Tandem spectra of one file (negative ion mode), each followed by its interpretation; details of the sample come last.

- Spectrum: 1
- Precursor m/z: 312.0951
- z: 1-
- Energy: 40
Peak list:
(134.047,100%) C5H4N5-
(202.079,26%)
(266.090,6%) C10H12N5O4- loss of CH2O2
ID: The ion is C11H14N5O6-. Estimated probability 0.99. Elutes at 1.0 min.

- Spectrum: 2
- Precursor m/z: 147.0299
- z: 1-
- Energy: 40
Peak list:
(57.035,24%) C3H5O- loss of C2H2O4
(59.014,100%) C2H3O2- loss of C3H4O3
(61.988,88%)
(71.014,8%) C3H3O2- loss of C2H4O3
(75.009,15%) C2H3O3- loss of C3H4O2
(85.030,14%) C4H5O2- loss of CH2O3
(89.025,6%) C3H5O3- loss of C2H2O2
(99.009,14%) C4H3O3- loss of CH4O2
(100.934,16%)
(101.025,8%) C4H5O3- loss of CH2O2
(101.934,5%)
(102.931,84%)
(103.040,10%) C4H7O3- loss of CO2
(117.020,4%) C4H5O4- loss of CH2O
(129.020,12%) C5H5O4- loss of H2O
(147.030,30%) C5H7O5- precursor
ID: The ion is C5H7O5-. Estimated probability 1.00. Elutes at 1.0 min.

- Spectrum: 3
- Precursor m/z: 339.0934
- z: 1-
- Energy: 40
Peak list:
(85.030,10%) C4H5O2-
(103.040,10%) C4H7O3-
(147.066,100%) C6H11O4-
(202.079,8%)
ID: Ion C12H19O11-; neutral C12H20O11, RDBE 3; structure open. Elutes at 1.0 min.

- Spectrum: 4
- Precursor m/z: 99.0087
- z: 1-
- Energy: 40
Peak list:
(41.003,6%) C2HO- loss of C2H2O2
(43.019,10%) C2H3O- loss of C2O2
(71.014,100%) C3H3O2- loss of CO
(78.966,7%)
(99.009,27%) C4H3O3- precursor
ID: The ion is C4H3O3-. May be an in-source fragment. Estimated probability 1.00. Elutes at 1.4 min.

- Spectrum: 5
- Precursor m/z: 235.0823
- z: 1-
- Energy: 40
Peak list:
(57.035,100%) C3H5O-
(59.014,37%) C2H3O2-
(61.988,13%)
(91.040,5%) C3H7O3-
(99.045,71%) C5H7O2-
(101.024,13%) C4H5O3-
(125.025,5%) C6H5O3-
(156.895,4%)
(173.082,7%) C8H13O4- loss of CH2O3
(190.843,12%)
(202.079,100%)
(203.083,16%)
(235.082,5%) C9H15O7- precursor
ID: The ion is C9H15O7-. Estimated probability 0.96. Elutes at 1.4 min.

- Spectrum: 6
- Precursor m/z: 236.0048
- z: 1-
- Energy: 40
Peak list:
(57.035,9%) C3H5O-
(59.014,7%) C2H3O2-
(61.988,29%)
(71.014,24%) C3H3O2-
(73.029,8%) C3H5O2-
(83.014,8%) C4H3O2-
(85.029,7%) C4H5O2-
(87.009,5%) C3H3O3-
(99.009,100%) C4H3O3-
(111.009,27%) C5H3O3-
(112.988,98%) C4HO4-
(115.004,4%) C4H3O4-
(129.019,14%) C5H5O4-
(142.999,7%) C5H3O5- loss of CH3NO4
(173.009,22%)
(202.079,21%)
ID: Formula only (level 4): ion C6H6NO9-; adduct uncertain. Elutes at 1.0 min.

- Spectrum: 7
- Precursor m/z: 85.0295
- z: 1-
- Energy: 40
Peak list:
(55.019,69%) C3H3O- loss of CH2O
(57.035,100%) C3H5O- loss of CO
(62.940,28%)
(73.006,28%)
(85.030,56%) C4H5O2- precursor
ID: Likely formula C4H6O2 ([M-H]-, ion C4H5O2-). Estimated probability 0.98. Elutes at 1.0 min.
Chance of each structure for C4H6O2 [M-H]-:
0.24 Methacrylic acid, C=C(C)C(=O)O
0.14 5-oxabicyclo[2.1.0]pentan-1-ol, OC12CCC1O2
0.09 Cyclopropane carboxylic acid, O=C(O)C1CC1
0.53 other

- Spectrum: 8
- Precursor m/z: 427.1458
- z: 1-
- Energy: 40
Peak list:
(57.035,6%) C3H5O-
(59.014,55%) C2H3O2-
(99.045,5%) C5H7O2-
(101.025,5%) C4H5O3-
(103.004,100%) C3H3O4-
(202.079,37%)
(203.082,4%)
(381.177,11%)
ID: Ion formula probably C16H27O13-. Estimated probability 0.51. Elutes at 1.2 min.

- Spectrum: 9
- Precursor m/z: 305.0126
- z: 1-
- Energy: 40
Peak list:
(61.988,19%)
(68.996,57%) CF3-
(69.999,8%)
(112.986,100%) C2F3O2-
(113.989,28%)
(202.079,49%)
(203.083,9%)
ID: The ion is C8H8F3O9-. This ion alone may not settle the call. Estimated probability 0.98. Elutes at 1.0 min.

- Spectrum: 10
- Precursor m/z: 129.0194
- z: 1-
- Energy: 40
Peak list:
(44.998,100%) CHO2- loss of C4H4O2
(55.019,15%) C3H3O- loss of C2H2O3
(57.035,98%) C3H5O- loss of C2O3
(67.019,43%) C4H3O- loss of CH2O3
(68.925,6%)
(84.939,61%)
(85.030,28%) C4H5O2- loss of CO2
(129.020,30%) C5H5O4- precursor
ID: Likely formula C5H6O4 ([M-H]-, ion C5H5O4-). Estimated probability 0.96. Elutes at 1.3 min.
Chance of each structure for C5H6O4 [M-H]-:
0.14 O=C(O)C(O)=CC=CO (in silico)
0.09 4-formyloxybut-2-enoic acid, O=COCC=CC(=O)O
0.04 O=C1CCC(C(=O)O)O1
0.03 5-hydroxy-5-(hydroxymethyl)furan-2-one, O=C1C=CC(O)(CO)O1
0.70 other

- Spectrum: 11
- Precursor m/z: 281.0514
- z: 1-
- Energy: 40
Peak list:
(57.035,9%) C3H5O-
(59.014,6%) C2H3O2-
(71.014,21%) C3H3O2-
(73.029,6%) C3H5O2-
(83.014,8%) C4H3O2-
(85.029,8%) C4H5O2-
(87.009,4%) C3H3O3-
(89.024,46%) C3H5O3-
(99.009,100%) C4H3O3-
(111.009,27%) C5H3O3-
(112.988,85%) C4HO4-
(129.019,23%) C5H5O4-
(142.999,23%) C5H3O5-
(173.009,29%) C6H5O6-
(202.079,21%)
ID: Ion formula probably C9H13O10-. Estimated probability 0.69. Elutes at 1.1 min.
Chance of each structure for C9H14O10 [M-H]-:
0.06 2,3,5-trihydroxy-4-(2-hydroxypropanoyloxy)hexanedioic acid, CC(O)C(=O)OC(C(O)C(=O)O)C(O)C(O)C(=O)O
0.04 O=C(O)CC(O)(CC(=O)OC(O)C(O)CO)C(=O)O
0.03 O=C(O)C(C(=O)O)C1(O)OC(CO)C(O)C(O)C1O (in silico)
0.87 other

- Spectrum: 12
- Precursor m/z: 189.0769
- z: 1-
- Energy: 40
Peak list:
(59.014,100%) C2H3O2-
(61.988,11%)
(71.014,16%) C3H3O2-
(89.025,53%) C3H5O3-
(100.934,31%)
(117.020,17%) C4H5O4- loss of C4H8O
(127.077,30%) C7H11O2- loss of CH2O3
(129.056,49%) C6H9O3- loss of C2H4O2
(149.901,9%)
(171.068,7%)
(189.078,41%) C8H13O5- precursor
ID: The ion is C8H13O5-. Estimated probability 0.99. Elutes at 1.2 min.

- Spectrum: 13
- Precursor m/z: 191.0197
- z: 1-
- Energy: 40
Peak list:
(55.019,5%) C3H3O-
(57.035,26%) C3H5O-
(59.014,34%) C2H3O2-
(67.019,5%) C4H3O-
(71.014,39%) C3H3O2-
(73.030,8%) C3H5O2-
(83.014,10%) C4H3O2-
(85.029,16%) C4H5O2-
(87.009,26%) C3H3O3-
(99.009,76%) C4H3O3- loss of C2H4O4
(102.949,7%)
(111.009,31%) C5H3O3- loss of CH4O4
(112.988,100%) C4HO4- loss of C2H6O3
(129.020,22%) C5H5O4- loss of CH2O3
(142.998,6%) C5H3O5- loss of CH4O2
(147.030,8%) C5H7O5- loss of CO2
(191.020,8%) C6H7O7- precursor
ID: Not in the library, but it fragments like Dehydroascorbic acid (O=C1OC(C(O)CO)C(=O)C1=O) offset by +18.0106 = +H2O. That gives C6H7O7-. Treat the relationship as a lead only. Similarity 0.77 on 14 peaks. Elutes at 1.0 min.

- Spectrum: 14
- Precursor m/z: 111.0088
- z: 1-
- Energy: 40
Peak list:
(55.019,53%) C3H3O- loss of C2O2
(83.014,100%) C4H3O2- loss of CO
(111.009,62%) C5H3O3- precursor
ID: The ion is C5H3O3-. Estimated probability 1.00. Elutes at 1.0 min.

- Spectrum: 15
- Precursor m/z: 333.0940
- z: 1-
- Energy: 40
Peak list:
(89.024,100%) C3H5O3-
(110.025,5%) C5H4NO2-
(202.079,10%)
(243.062,15%) C9H11N2O6- loss of C3H6O3
ID: Ion formula probably C12H17N2O9-. Estimated probability 0.60. Elutes at 1.1 min.

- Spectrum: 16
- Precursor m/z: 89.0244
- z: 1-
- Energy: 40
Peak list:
(41.003,3%) C2HO- loss of CH4O2
(43.019,13%) C2H3O- loss of CH2O2
(59.014,6%) C2H3O2- loss of CH2O
(65.932,1%)
(71.014,2%) C3H3O2- loss of H2O
(89.024,100%) C3H5O3- precursor
ID: The ion is C3H5O3-. Estimated probability 1.00. Elutes at 1.1 min.

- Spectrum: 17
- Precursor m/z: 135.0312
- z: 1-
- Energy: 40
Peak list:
(92.025,41%) C4H2N3- loss of HNCO
(99.926,2%)
(135.031,100%) C5H3N4O- precursor
ID: The ion is C5H3N4O-. Estimated probability 1.00. Elutes at 1.0 min.

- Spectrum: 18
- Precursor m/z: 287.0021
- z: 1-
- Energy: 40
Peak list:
(68.996,56%) CH2NaO2-
(112.986,100%) C2H2NaO4-
(135.031,6%)
(202.079,20%)
ID: The ion is C8H8NaO10-. This ion alone may not settle the call. Estimated probability 0.94. Elutes at 1.0 min.

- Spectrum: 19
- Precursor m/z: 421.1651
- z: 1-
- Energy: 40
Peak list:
(70.030,7%) C3H4NO-
(71.050,7%) C4H7O-
(87.056,4%) C3H7N2O-
(130.033,6%) C5H8NOS-
(146.082,62%) C6H12NO3-
(202.079,20%)
(217.119,17%) C9H17N2O4-
(277.123,100%) C11H21N2O4S-
ID: Likely formula C17H30N2O8S ([M-H]-, ion C17H29N2O8S-). Estimated probability 0.92. Elutes at 1.4 min.
Chance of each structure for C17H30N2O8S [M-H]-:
0.08 COC(=O)CC(SCCNC(=O)CCNC(=O)C(O)C(C)(C)CO)C(=O)OC
0.04 CC(C)(CO)C(O)C(=O)NCCC(=O)NCCSC(=O)CC(O)CCC(=O)O
0.88 other

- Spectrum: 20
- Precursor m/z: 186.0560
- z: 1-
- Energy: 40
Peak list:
(99.926,8%)
(141.937,8%)
(142.066,100%) C10H8N- loss of CO2
(186.056,9%) C11H8NO2- precursor
ID: Likely formula C11H9NO2 ([M-H]-, ion C11H8NO2-). Estimated probability 0.99. Elutes at 1.3 min.
Chance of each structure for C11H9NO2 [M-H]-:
0.19 3-amino-2-naphthoic acid, Nc1cc2ccccc2cc1C(=O)O
0.04 Indoleacrylic acid, O=C(O)C=Cc1c[nH]c2ccccc12
0.77 other

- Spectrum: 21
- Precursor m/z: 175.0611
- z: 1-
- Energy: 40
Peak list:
(41.003,4%) C2HO-
(43.019,4%) C2H3O-
(55.019,5%) C3H3O-
(57.035,3%) C3H5O-
(59.014,26%) C2H3O2-
(71.014,31%) C3H3O2-
(72.017,4%)
(73.018,5%)
(85.066,35%) C5H9O- loss of C2H2O4
(87.009,35%) C3H3O3- loss of C4H8O2
(99.009,6%) C4H3O3- loss of C3H8O2
(101.013,6%)
(112.988,7%) C4HO4- loss of C3H10O
(113.061,28%) C6H9O2- loss of CH2O3
(114.993,13%)
(115.004,53%) C4H3O4- loss of C3H8O
(115.040,76%) C5H7O3- loss of C2H4O2
(126.992,3%)
(131.071,4%) C6H11O3- loss of CO2
(142.999,5%)
(145.004,21%)
(157.051,7%) C7H9O4- loss of H2O
(175.061,100%) C7H11O5- precursor
ID: The ion is C7H11O5-. Estimated probability 1.00. Elutes at 0.9 min.

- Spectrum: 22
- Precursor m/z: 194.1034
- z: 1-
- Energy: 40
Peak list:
(44.998,100%) CHO2-
(46.002,18%)
(59.014,97%) C2H3O2-
(71.014,36%) C3H3O2-
(89.024,80%) C3H5O3-
(113.025,4%) C5H5O3- loss of C2H11NO2
(130.993,6%)
(131.035,8%) C5H7O4- loss of C2H9NO
(149.046,23%) C5H9O5- loss of C2H7N
ID: Ion formula probably C7H16NO5-. Estimated probability 0.76. Elutes at 1.1 min.
Chance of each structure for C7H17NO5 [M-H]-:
0.30 1-(dimethylamino)pentane-1,2,3,4,5-pentol, CN(C)C(O)C(O)C(O)C(O)CO
0.25 meglumine, CNCC(O)C(O)C(O)C(O)CO
0.45 other

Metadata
MS platform: Thermo Orbitrap Exploris 240
Run type: pooled QC
Sample: treatment factor: No Treatment; tissue factor: Pooled Sample; material: Plant; chromatography: HILIC; Acquity BEH (50 mm length × 2.1 mm i.d. 1.7 µm particle size)
Data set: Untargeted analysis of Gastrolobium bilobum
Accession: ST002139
